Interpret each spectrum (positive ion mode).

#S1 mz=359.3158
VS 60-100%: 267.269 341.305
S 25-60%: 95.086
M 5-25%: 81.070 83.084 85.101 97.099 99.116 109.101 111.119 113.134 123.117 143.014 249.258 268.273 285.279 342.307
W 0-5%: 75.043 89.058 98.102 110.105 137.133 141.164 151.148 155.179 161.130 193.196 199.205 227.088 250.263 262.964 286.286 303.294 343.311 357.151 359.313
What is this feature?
[M+H]+ of C21H42O4. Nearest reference: MG 18:0; the fit is partial. Branching and the place of the chain on the backbone are not determined. Class: monoacylglycerol. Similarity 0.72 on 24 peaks. Elutes at 10.2 min.
Assigned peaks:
  m/z 359.313 precursor
  m/z 341.305 C21H41O3+ loss of H2O
  m/z 285.279 C18H37O2+ loss of C3H6O2
  m/z 267.269 C18H35O+ loss of C3H8O3
  m/z 249.258 C18H33+
  m/z 151.148 C11H19+
  m/z 137.133 C10H17+
  m/z 123.117 C9H15+
  m/z 109.101 C8H13+
  m/z 99.116 C7H15+
  m/z 95.086 C7H11+
  m/z 85.101 C6H13+
  m/z 81.070 C6H9+
  m/z 75.043 C3H7O2+

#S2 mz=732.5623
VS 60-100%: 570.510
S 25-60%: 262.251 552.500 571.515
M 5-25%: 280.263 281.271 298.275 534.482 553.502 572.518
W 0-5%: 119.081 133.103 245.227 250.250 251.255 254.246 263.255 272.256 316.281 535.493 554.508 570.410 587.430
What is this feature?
Likely formula C40H77NO10 ([M+H]+, ion C40H78NO10+). Likely class: Sphingolipids. Elutes at 11.0 min.
Assigned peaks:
  m/z 570.510 C34H68NO5+
  m/z 552.500 C34H66NO4+
  m/z 280.263 C18H34NO+

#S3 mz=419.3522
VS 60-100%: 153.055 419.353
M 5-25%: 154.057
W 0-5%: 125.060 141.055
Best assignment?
Likely formula C27H46O3 ([M+H]+, ion C27H47O3+). Elutes at 12.2 min.
Candidates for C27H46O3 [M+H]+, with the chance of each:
  0.08 CCCCCCCCCCCCCCCCCCCCC1=CC(=O)C=C(OC)C1=O (in silico)
  0.04 COc1c(O)cc(O)cc1CCC(C)CCCC(C)CCCC(C)CCC=C(C)C
  0.88 not listed
Assigned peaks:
  m/z 419.353 precursor
  m/z 153.055 C8H9O3+
  m/z 141.055 C7H9O3+

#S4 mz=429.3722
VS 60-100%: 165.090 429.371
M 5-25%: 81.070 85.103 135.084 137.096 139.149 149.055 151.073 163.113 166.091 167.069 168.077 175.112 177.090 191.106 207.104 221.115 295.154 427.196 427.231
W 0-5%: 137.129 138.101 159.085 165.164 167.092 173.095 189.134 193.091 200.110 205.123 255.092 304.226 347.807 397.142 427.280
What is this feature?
The ion is C29H49O2+. Elutes at 12.6 min.
Assigned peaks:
  m/z 429.371 precursor
  m/z 205.123 C13H17O2+
  m/z 191.106 C12H15O2+
  m/z 177.090 C11H13O2+
  m/z 175.112 C12H15O+
  m/z 165.164 C12H21+
  m/z 165.090 C10H13O2+
  m/z 139.149 C10H19+
  m/z 137.096 C9H13O+
  m/z 81.070 C6H9+

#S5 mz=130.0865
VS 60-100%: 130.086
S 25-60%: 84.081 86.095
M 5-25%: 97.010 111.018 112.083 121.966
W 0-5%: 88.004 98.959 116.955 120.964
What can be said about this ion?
Likely formula C6H11NO2 ([M+H]+, ion C6H12NO2+). Likely class: Carboxylic acids and derivatives. Elutes at 13.3 min.
Candidates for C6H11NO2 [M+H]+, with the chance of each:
  0.06 Pipecolic acid, O=C(O)C1CCCCN1
  0.05 N-Methyl-L-proline, CN1CCCC1C(=O)O
  0.04 cycloleucine, NC1(C(=O)O)CCCC1
  0.85 not listed
Assigned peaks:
  m/z 130.086 precursor
  m/z 84.081 C5H10N+ loss of CH2O2

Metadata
Species: Citrus sinensis
Acquired on: maXis 4G
Preparation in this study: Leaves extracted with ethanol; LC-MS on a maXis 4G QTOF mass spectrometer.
Sample: method: maXis 4G LC-MS; extract: ethanol; material: leaf
Data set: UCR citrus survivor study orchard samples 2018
